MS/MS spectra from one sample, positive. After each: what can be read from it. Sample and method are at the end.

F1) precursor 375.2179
- MZ = 81.071; rel_int = 52; annotation = C6H9+
- MZ = 93.071; rel_int = 64; annotation = C7H9+
- MZ = 95.050; rel_int = 58; annotation = C6H7O+
- MZ = 95.086; rel_int = 78; annotation = C7H11+
- MZ = 103.055; rel_int = 139; annotation = C8H7+
- MZ = 105.071; rel_int = 54; annotation = C8H9+
- MZ = 107.086; rel_int = 56; annotation = C8H11+
- MZ = 119.086; rel_int = 52; annotation = C9H11+
- MZ = 121.065; rel_int = 81; annotation = C8H9O+
- MZ = 123.081; rel_int = 69; annotation = C8H11O+
- MZ = 131.049; rel_int = 999; annotation = C9H7O+
- MZ = 135.081; rel_int = 60; annotation = C9H11O+
- MZ = 139.076; rel_int = 63; annotation = C8H11O2+
- MZ = 145.102; rel_int = 62; annotation = C11H13+
- MZ = 149.060; rel_int = 194; annotation = C9H9O2+
- MZ = 161.097; rel_int = 62; annotation = C11H13O+
- MZ = 163.076; rel_int = 52; annotation = C10H11O2+
- MZ = 167.072; rel_int = 64; annotation = C9H11O3+
- MZ = 171.118; rel_int = 57; annotation = C13H15+
- MZ = 177.055; rel_int = 179; annotation = C10H9O3+
- MZ = 191.071; rel_int = 96; annotation = C11H11O3+
- MZ = 195.065; rel_int = 337; annotation = C10H11O4+
- MZ = 209.082; rel_int = 61; annotation = C11H13O4+
- MZ = 213.075; rel_int = 104
- MZ = 311.201; rel_int = 66; annotation = C21H27O2+
- MZ = 357.134; rel_int = 71
- MZ = 357.207; rel_int = 158; annotation = C22H29O4+
- MZ = 375.217; rel_int = 330; annotation = C22H31O5+ (precursor)
Annotation: Ion formula C22H31O5+; adduct and structure open. Confidence 1.00. Observed at 293 s.

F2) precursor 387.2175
- MZ = 93.071; rel_int = 161; annotation = C7H9+
- MZ = 95.086; rel_int = 143; annotation = C7H11+
- MZ = 105.071; rel_int = 148; annotation = C8H9+
- MZ = 107.086; rel_int = 216; annotation = C8H11+
- MZ = 109.102; rel_int = 141; annotation = C8H13+
- MZ = 121.102; rel_int = 166; annotation = C9H13+
- MZ = 123.081; rel_int = 130; annotation = C8H11O+
- MZ = 133.102; rel_int = 154; annotation = C10H13+
- MZ = 135.081; rel_int = 176; annotation = C9H11O+
- MZ = 137.097; rel_int = 129; annotation = C9H13O+
- MZ = 145.102; rel_int = 132; annotation = C11H13+
- MZ = 147.118; rel_int = 134; annotation = C11H15+
- MZ = 157.102; rel_int = 160; annotation = C12H13+
- MZ = 163.076; rel_int = 165; annotation = C10H11O2+
- MZ = 167.070; rel_int = 831; annotation = C9H11O3+
- MZ = 173.097; rel_int = 157; annotation = C12H13O+
- MZ = 173.133; rel_int = 134; annotation = C13H17+
- MZ = 181.086; rel_int = 695; annotation = C10H13O3+
- MZ = 189.129; rel_int = 128; annotation = C13H17O+
- MZ = 191.071; rel_int = 207; annotation = C11H11O3+
- MZ = 195.102; rel_int = 124; annotation = C11H15O3+
- MZ = 201.091; rel_int = 647; annotation = C13H13O2+
- MZ = 233.117; rel_int = 356; annotation = C14H17O3+
- MZ = 309.149; rel_int = 151; annotation = C20H21O3+
- MZ = 351.197; rel_int = 133; annotation = C23H27O3+
- MZ = 369.169; rel_int = 148
- MZ = 369.207; rel_int = 330; annotation = C23H29O4+
- MZ = 387.218; rel_int = 999; annotation = C23H31O5+ (precursor)
Annotation: Ion formula C23H31O5+; adduct and structure open. Confidence 0.97. Observed at 297 s.

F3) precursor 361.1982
- MZ = 81.071; rel_int = 185; annotation = C6H9+
- MZ = 93.070; rel_int = 156; annotation = C7H9+
- MZ = 95.086; rel_int = 323; annotation = C7H11+
- MZ = 105.071; rel_int = 195; annotation = C8H9+
- MZ = 109.065; rel_int = 163; annotation = C7H9O+
- MZ = 109.102; rel_int = 184; annotation = C8H13+
- MZ = 119.086; rel_int = 260; annotation = C9H11+
- MZ = 121.102; rel_int = 166; annotation = C9H13+
- MZ = 123.081; rel_int = 159; annotation = C8H11O+
- MZ = 131.050; rel_int = 298; annotation = C9H7O+
- MZ = 132.053; rel_int = 179
- MZ = 133.102; rel_int = 219; annotation = C10H13+
- MZ = 135.081; rel_int = 195; annotation = C9H11O+
- MZ = 145.102; rel_int = 278; annotation = C11H13+
- MZ = 157.102; rel_int = 235; annotation = C12H13+
- MZ = 159.117; rel_int = 170; annotation = C12H15+
- MZ = 161.097; rel_int = 191; annotation = C11H13O+
- MZ = 161.133; rel_int = 155; annotation = C12H17+
- MZ = 171.117; rel_int = 165; annotation = C13H15+
- MZ = 175.112; rel_int = 166; annotation = C12H15O+
- MZ = 255.176; rel_int = 169; annotation = C18H23O+
- MZ = 283.171; rel_int = 231; annotation = C19H23O2+
- MZ = 315.195; rel_int = 167; annotation = C18H28NaO3+
- MZ = 325.181; rel_int = 173
- MZ = 343.153; rel_int = 167
- MZ = 343.191; rel_int = 369; annotation = C19H28NaO4+
- MZ = 343.227; rel_int = 270
- MZ = 361.200; rel_int = 999; annotation = C19H30NaO5+ (precursor)
Annotation: Ion formula C19H30NaO5+; adduct and structure open. This ion alone may not settle the call. Confidence 0.94. Observed at 301 s.

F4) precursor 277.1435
- MZ = 93.071; rel_int = 122; annotation = C7H9+
- MZ = 107.086; rel_int = 128; annotation = C8H11+
- MZ = 119.086; rel_int = 96; annotation = C9H11+
- MZ = 133.101; rel_int = 108; annotation = C10H13+
- MZ = 135.081; rel_int = 90; annotation = C9H11O+
- MZ = 139.076; rel_int = 138
- MZ = 149.023; rel_int = 173
- MZ = 151.076; rel_int = 125; annotation = C9H11O2+
- MZ = 157.101; rel_int = 112; annotation = C12H13+
- MZ = 161.097; rel_int = 92; annotation = C11H13O+
- MZ = 165.091; rel_int = 242
- MZ = 171.117; rel_int = 93; annotation = C13H15+
- MZ = 175.076; rel_int = 92
- MZ = 175.112; rel_int = 153; annotation = C12H15O+
- MZ = 185.133; rel_int = 106; annotation = C14H17+
- MZ = 189.091; rel_int = 374; annotation = C12H13O2+
- MZ = 189.127; rel_int = 225; annotation = C13H17O+
- MZ = 199.112; rel_int = 117
- MZ = 203.106; rel_int = 238; annotation = C13H15O2+
- MZ = 213.128; rel_int = 132; annotation = C15H17O+
- MZ = 215.107; rel_int = 226
- MZ = 217.122; rel_int = 338; annotation = C14H17O2+
- MZ = 217.159; rel_int = 95
- MZ = 231.138; rel_int = 999; annotation = C15H19O2+
- MZ = 241.122; rel_int = 318; annotation = C16H17O2+
- MZ = 259.134; rel_int = 698; annotation = C16H19O3+
- MZ = 259.170; rel_int = 170
- MZ = 277.144; rel_int = 381; annotation = C16H21O4+ (precursor)
Annotation: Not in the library, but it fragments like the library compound (CC(C(=O)O)=C1CCC2(C)CCC(=O)C(C)C2C1=O) offset by +12.0000 = +C. So [M+H]+ of C16H20O4. The scaffold is a hypothesis. Observed at 303 s.

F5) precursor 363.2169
- MZ = 81.071; rel_int = 128; annotation = C6H9+
- MZ = 93.070; rel_int = 182; annotation = C7H9+
- MZ = 95.086; rel_int = 192; annotation = C7H11+
- MZ = 105.070; rel_int = 207; annotation = C8H9+
- MZ = 107.086; rel_int = 241; annotation = C8H11+
- MZ = 119.086; rel_int = 337; annotation = C9H11+
- MZ = 121.101; rel_int = 178; annotation = C9H13+
- MZ = 123.081; rel_int = 122; annotation = C8H11O+
- MZ = 133.102; rel_int = 201; annotation = C10H13+
- MZ = 135.117; rel_int = 122; annotation = C10H15+
- MZ = 145.102; rel_int = 191; annotation = C11H13+
- MZ = 147.117; rel_int = 147; annotation = C11H15+
- MZ = 159.117; rel_int = 175; annotation = C12H15+
- MZ = 171.117; rel_int = 149; annotation = C13H15+
- MZ = 173.133; rel_int = 195; annotation = C13H17+
- MZ = 197.133; rel_int = 139; annotation = C15H17+
- MZ = 215.179; rel_int = 407; annotation = C16H23+
- MZ = 229.195; rel_int = 706; annotation = C17H25+
- MZ = 243.175; rel_int = 140; annotation = C17H23O+
- MZ = 257.154; rel_int = 123; annotation = C17H21O2+
- MZ = 257.190; rel_int = 167; annotation = C18H25O+
- MZ = 267.175; rel_int = 123; annotation = C19H23O+
- MZ = 285.185; rel_int = 590; annotation = C19H25O2+
- MZ = 303.196; rel_int = 597; annotation = C19H27O3+
- MZ = 327.197; rel_int = 143; annotation = C21H27O3+
- MZ = 331.190; rel_int = 999; annotation = C20H27O4+
- MZ = 345.207; rel_int = 203; annotation = C21H29O4+
- MZ = 363.216; rel_int = 564; annotation = C21H31O5+ (precursor)
Annotation: Ion C21H31O5+, likely [M+H]+ of C21H30O5; structure open. Confidence 0.81. Observed at 307 s.

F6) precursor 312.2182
- MZ = 79.055; rel_int = 99; annotation = C6H7+
- MZ = 81.071; rel_int = 128; annotation = C6H9+
- MZ = 88.040; rel_int = 34
- MZ = 90.056; rel_int = 999; annotation = C3H8NO2+
- MZ = 91.055; rel_int = 42; annotation = C7H7+
- MZ = 93.070; rel_int = 177; annotation = C7H9+
- MZ = 95.050; rel_int = 30
- MZ = 95.086; rel_int = 76; annotation = C7H11+
- MZ = 107.086; rel_int = 141; annotation = C8H11+
- MZ = 109.102; rel_int = 39
- MZ = 119.086; rel_int = 39
- MZ = 121.102; rel_int = 130; annotation = C9H13+
- MZ = 131.086; rel_int = 44; annotation = C10H11+
- MZ = 133.101; rel_int = 28
- MZ = 135.081; rel_int = 41; annotation = C9H11O+
- MZ = 135.117; rel_int = 43; annotation = C10H15+
- MZ = 145.102; rel_int = 29
- MZ = 149.097; rel_int = 43; annotation = C10H13O+
- MZ = 163.148; rel_int = 114; annotation = C12H19+
- MZ = 177.164; rel_int = 38
- MZ = 187.149; rel_int = 33
- MZ = 205.159; rel_int = 78; annotation = C14H21O+
- MZ = 230.141; rel_int = 66; annotation = C11H20NO4+
- MZ = 235.136; rel_int = 34
- MZ = 277.216; rel_int = 39
- MZ = 294.207; rel_int = 103; annotation = C17H28NO3+
- MZ = 295.228; rel_int = 30
- MZ = 312.215; rel_int = 31; annotation = C17H30NO4+ (precursor)
Annotation: Ion formula C17H30NO4+; adduct and structure open. Class: Carboxylic acids and derivatives. Confidence 1.00. Observed at 309 s.

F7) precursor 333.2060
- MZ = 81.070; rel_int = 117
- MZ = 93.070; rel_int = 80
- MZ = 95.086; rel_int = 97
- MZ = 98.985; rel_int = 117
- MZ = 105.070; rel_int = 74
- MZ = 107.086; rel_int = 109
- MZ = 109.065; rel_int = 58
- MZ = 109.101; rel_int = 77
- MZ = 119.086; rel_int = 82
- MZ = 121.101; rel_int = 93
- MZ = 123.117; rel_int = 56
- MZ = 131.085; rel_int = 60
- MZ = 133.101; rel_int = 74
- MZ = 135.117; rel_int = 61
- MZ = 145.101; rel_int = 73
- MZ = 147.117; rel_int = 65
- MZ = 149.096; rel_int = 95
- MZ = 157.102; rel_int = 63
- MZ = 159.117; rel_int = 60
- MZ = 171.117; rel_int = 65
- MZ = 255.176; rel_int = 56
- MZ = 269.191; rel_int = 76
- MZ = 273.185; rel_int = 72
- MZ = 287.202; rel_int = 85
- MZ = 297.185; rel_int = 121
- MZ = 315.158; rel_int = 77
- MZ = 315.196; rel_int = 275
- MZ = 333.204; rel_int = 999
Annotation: Unknown. Observed at 309 s.

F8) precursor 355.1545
- MZ = 81.070; rel_int = 63; annotation = C6H9+
- MZ = 93.071; rel_int = 56; annotation = C7H9+
- MZ = 95.086; rel_int = 81; annotation = C7H11+
- MZ = 99.045; rel_int = 496; annotation = C5H7O2+
- MZ = 107.086; rel_int = 77; annotation = C8H11+
- MZ = 109.102; rel_int = 50; annotation = C8H13+
- MZ = 111.081; rel_int = 47; annotation = C7H11O+
- MZ = 119.086; rel_int = 71; annotation = C9H11+
- MZ = 123.081; rel_int = 47; annotation = C8H11O+
- MZ = 133.102; rel_int = 59; annotation = C10H13+
- MZ = 145.101; rel_int = 71; annotation = C11H13+
- MZ = 161.097; rel_int = 49; annotation = C11H13O+
- MZ = 183.081; rel_int = 197; annotation = C13H11O+
- MZ = 187.148; rel_int = 47; annotation = C14H19+
- MZ = 195.081; rel_int = 124; annotation = C14H11O+
- MZ = 196.089; rel_int = 95
- MZ = 197.097; rel_int = 577; annotation = C14H13O+
- MZ = 211.112; rel_int = 146; annotation = C15H15O+
- MZ = 221.097; rel_int = 202; annotation = C16H13O+
- MZ = 224.084; rel_int = 265; annotation = C15H12O2+•
- MZ = 225.091; rel_int = 788; annotation = C15H13O2+
- MZ = 233.154; rel_int = 51
- MZ = 239.107; rel_int = 999; annotation = C16H15O2+
- MZ = 263.108; rel_int = 77; annotation = C18H15O2+
- MZ = 309.151; rel_int = 48; annotation = C20H21O3+
- MZ = 319.134; rel_int = 49; annotation = C21H19O3+
- MZ = 337.180; rel_int = 75
- MZ = 355.153; rel_int = 92; annotation = C21H23O5+ (precursor)
Annotation: Ion formula C21H23O5+; adduct and structure open. Confidence 0.99. Observed at 311 s.

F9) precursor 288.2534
- MZ = 85.065; rel_int = 36
- MZ = 88.076; rel_int = 498; annotation = C4H10NO+
- MZ = 95.086; rel_int = 64; annotation = C7H11+
- MZ = 97.066; rel_int = 41
- MZ = 104.071; rel_int = 53
- MZ = 106.087; rel_int = 999; annotation = C4H12NO2+
- MZ = 109.102; rel_int = 50; annotation = C8H13+
- MZ = 135.117; rel_int = 45
- MZ = 159.158; rel_int = 38
- MZ = 227.201; rel_int = 205; annotation = C14H27O2+
- MZ = 247.057; rel_int = 34
- MZ = 270.159; rel_int = 46
- MZ = 270.243; rel_int = 56; annotation = C16H32NO2+
- MZ = 288.256; rel_int = 127; annotation = C16H34NO3+ (precursor)
Annotation: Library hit: Lauryl diethanolamide; C16H33NO3; [M+H]+; CCCCCCCCCCCC(=O)N(CCO)CCO. The spectrum does not place double bonds or branches. (Lipids and lipid-like molecules / Fatty Acyls). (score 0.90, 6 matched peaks). Observed at 318 s.

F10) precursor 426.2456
- MZ = 85.065; rel_int = 122; annotation = C5H9O+
- MZ = 91.055; rel_int = 70; annotation = C7H7+
- MZ = 93.071; rel_int = 261; annotation = C7H9+
- MZ = 105.071; rel_int = 64; annotation = C8H9+
- MZ = 107.086; rel_int = 74; annotation = C8H11+
- MZ = 109.029; rel_int = 51; annotation = C6H5O2+
- MZ = 119.086; rel_int = 52; annotation = C9H11+
- MZ = 121.065; rel_int = 44; annotation = C8H9O+
- MZ = 123.081; rel_int = 37
- MZ = 125.097; rel_int = 38
- MZ = 133.101; rel_int = 434; annotation = C10H13+
- MZ = 135.118; rel_int = 34
- MZ = 139.076; rel_int = 75; annotation = C8H11O2+
- MZ = 149.060; rel_int = 108; annotation = C9H9O2+
- MZ = 151.112; rel_int = 206; annotation = C10H15O+
- MZ = 159.045; rel_int = 118; annotation = C10H7O2+
- MZ = 159.117; rel_int = 34
- MZ = 163.075; rel_int = 264; annotation = C10H11O2+
- MZ = 177.055; rel_int = 170; annotation = C10H9O3+
- MZ = 191.071; rel_int = 999; annotation = C11H11O3+
- MZ = 195.066; rel_int = 150; annotation = C10H11O4+
- MZ = 209.081; rel_int = 320; annotation = C11H13O4+
- MZ = 223.096; rel_int = 112
- MZ = 227.092; rel_int = 238; annotation = C11H15O5+
- MZ = 241.108; rel_int = 82; annotation = C12H17O5+
- MZ = 359.186; rel_int = 55; annotation = C21H27O5+
- MZ = 377.195; rel_int = 159; annotation = C21H29O6+
- MZ = 409.221; rel_int = 143
Annotation: Ion C22H36NO7+, likely [M+NH4]+ of C22H32O7; structure open. Class: Prenol lipids. Confidence 0.99. Observed at 345 s.

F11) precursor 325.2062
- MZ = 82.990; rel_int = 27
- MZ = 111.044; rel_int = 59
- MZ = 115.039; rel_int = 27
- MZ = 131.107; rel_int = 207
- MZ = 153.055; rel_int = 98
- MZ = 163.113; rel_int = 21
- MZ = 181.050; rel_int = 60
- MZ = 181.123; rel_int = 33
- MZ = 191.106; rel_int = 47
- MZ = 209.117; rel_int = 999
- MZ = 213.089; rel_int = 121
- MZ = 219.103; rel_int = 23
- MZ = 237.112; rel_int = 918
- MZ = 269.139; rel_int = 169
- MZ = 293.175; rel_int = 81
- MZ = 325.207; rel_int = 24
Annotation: No confident match or formula. Observed at 352 s.

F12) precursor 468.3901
- MZ = 83.086; rel_int = 51; annotation = C6H11+
- MZ = 85.102; rel_int = 539; annotation = C6H13+
- MZ = 87.045; rel_int = 100; annotation = C4H7O2+
- MZ = 89.060; rel_int = 999
- MZ = 97.102; rel_int = 32
- MZ = 99.117; rel_int = 42; annotation = C7H15+
- MZ = 103.076; rel_int = 44; annotation = C5H11O2+
- MZ = 117.092; rel_int = 35
- MZ = 129.092; rel_int = 22
- MZ = 131.107; rel_int = 143; annotation = C7H15O2+
- MZ = 133.087; rel_int = 60
- MZ = 141.164; rel_int = 61; annotation = C10H21+
- MZ = 147.102; rel_int = 22
- MZ = 175.133; rel_int = 28
- MZ = 177.112; rel_int = 79
- MZ = 185.191; rel_int = 36
- MZ = 229.217; rel_int = 230; annotation = C14H29O2+
- MZ = 273.242; rel_int = 82
- MZ = 287.258; rel_int = 48
- MZ = 310.387; rel_int = 25
- MZ = 451.362; rel_int = 49; annotation = C24H51O7+
Annotation: Ion C24H54NO7+, likely [M+NH4]+ of C24H50O7; structure open. Class: Organooxygen compounds. Confidence 0.99. Observed at 413 s.

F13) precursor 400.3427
- MZ = 75.014; rel_int = 39
- MZ = 81.071; rel_int = 78; annotation = C6H9+
- MZ = 93.070; rel_int = 458; annotation = C7H9+
- MZ = 107.086; rel_int = 145; annotation = C8H11+
- MZ = 109.102; rel_int = 44; annotation = C8H13+
- MZ = 123.118; rel_int = 62; annotation = C9H15+
- MZ = 133.101; rel_int = 607; annotation = C10H13+
- MZ = 137.133; rel_int = 116; annotation = C10H17+
- MZ = 151.112; rel_int = 999; annotation = C10H15O+
- MZ = 151.133; rel_int = 40
- MZ = 169.123; rel_int = 704; annotation = C10H17O2+
- MZ = 187.133; rel_int = 67; annotation = C10H19O3+
- MZ = 220.788; rel_int = 50
- MZ = 323.259; rel_int = 177; annotation = C20H35O3+
- MZ = 366.092; rel_int = 50
Annotation: Ion formula C23H46NO4+; adduct and structure open. Confidence 0.99. Observed at 426 s.

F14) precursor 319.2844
- MZ = 83.086; rel_int = 61; annotation = C6H11+
- MZ = 85.102; rel_int = 808; annotation = C6H13+
- MZ = 89.060; rel_int = 999
- MZ = 97.102; rel_int = 35
- MZ = 99.117; rel_int = 65; annotation = C7H15+
- MZ = 107.071; rel_int = 41; annotation = C4H11O3+
- MZ = 133.086; rel_int = 216
- MZ = 151.097; rel_int = 321; annotation = C6H15O4+
- MZ = 159.116; rel_int = 41
- MZ = 310.386; rel_int = 45
- MZ = 313.333; rel_int = 36
Annotation: Ion formula C18H39O4+; adduct and structure open. Class: Organooxygen compounds. Confidence 1.00. Observed at 438 s.

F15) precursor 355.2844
- MZ = 75.045; rel_int = 80; annotation = C3H7O2+
- MZ = 81.071; rel_int = 80; annotation = C6H9+
- MZ = 82.946; rel_int = 105
- MZ = 90.977; rel_int = 119
- MZ = 91.055; rel_int = 107; annotation = C7H7+
- MZ = 93.071; rel_int = 530; annotation = C7H9+
- MZ = 95.086; rel_int = 79; annotation = C7H11+
- MZ = 107.086; rel_int = 105; annotation = C8H11+
- MZ = 109.102; rel_int = 82; annotation = C8H13+
- MZ = 123.118; rel_int = 189; annotation = C9H15+
- MZ = 125.097; rel_int = 130; annotation = C8H13O+
- MZ = 133.101; rel_int = 999; annotation = C10H13+
- MZ = 151.112; rel_int = 570; annotation = C10H15O+
- MZ = 153.100; rel_int = 57
- MZ = 169.123; rel_int = 64; annotation = C10H17O2+
- MZ = 187.133; rel_int = 71; annotation = C10H19O3+
- MZ = 355.285; rel_int = 279; annotation = C21H39O4+ (precursor)
Annotation: Ion C21H39O4+, likely [M+H]+ of C21H38O4; structure open. Confidence 0.78. Observed at 491 s.

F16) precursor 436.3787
- MZ = 93.071; rel_int = 24
- MZ = 95.086; rel_int = 37
- MZ = 109.102; rel_int = 153; annotation = C8H13+
- MZ = 119.086; rel_int = 29
- MZ = 137.097; rel_int = 49; annotation = C9H13O+
- MZ = 154.123; rel_int = 933; annotation = C9H16NO+
- MZ = 172.133; rel_int = 999; annotation = C9H18NO2+
- MZ = 184.890; rel_int = 27
- MZ = 418.368; rel_int = 38
- MZ = 436.378; rel_int = 30; annotation = C27H50NO3+ (precursor)
Annotation: Ion C27H50NO3+, likely [M+H]+ of C27H49NO3; structure open. Confidence 0.93. Observed at 556 s.

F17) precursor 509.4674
- MZ = 91.055; rel_int = 59; annotation = C7H7+
- MZ = 93.070; rel_int = 992; annotation = C7H9+
- MZ = 105.070; rel_int = 55; annotation = C8H9+
- MZ = 109.101; rel_int = 43; annotation = C8H13+
- MZ = 110.097; rel_int = 76; annotation = C7H12N+
- MZ = 111.117; rel_int = 31
- MZ = 125.096; rel_int = 29
- MZ = 133.101; rel_int = 999; annotation = C10H13+
- MZ = 135.118; rel_int = 26
- MZ = 150.128; rel_int = 80; annotation = C10H16N+
- MZ = 151.112; rel_int = 726; annotation = C10H15O+
- MZ = 168.138; rel_int = 184; annotation = C10H18NO+
- MZ = 196.095; rel_int = 26
- MZ = 213.216; rel_int = 25
- MZ = 247.244; rel_int = 60; annotation = C18H31+
- MZ = 265.252; rel_int = 27
- MZ = 282.280; rel_int = 192; annotation = C18H36NO+
- MZ = 432.382; rel_int = 74
Annotation: Tentative composition C31H61N2O3+. This ion alone may not settle the call. Confidence 0.78. Observed at 601 s.

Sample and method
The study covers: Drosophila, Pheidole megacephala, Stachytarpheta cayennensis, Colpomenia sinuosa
Instrument: Q Exactive
Run details: latitude and longitude as deposited: 21.62 N, 158.01 W; material: seawater dissolved organic matter; extract: methanol (100%); method: C18 reverse phase, positive mode, Q Exactive
Dataset: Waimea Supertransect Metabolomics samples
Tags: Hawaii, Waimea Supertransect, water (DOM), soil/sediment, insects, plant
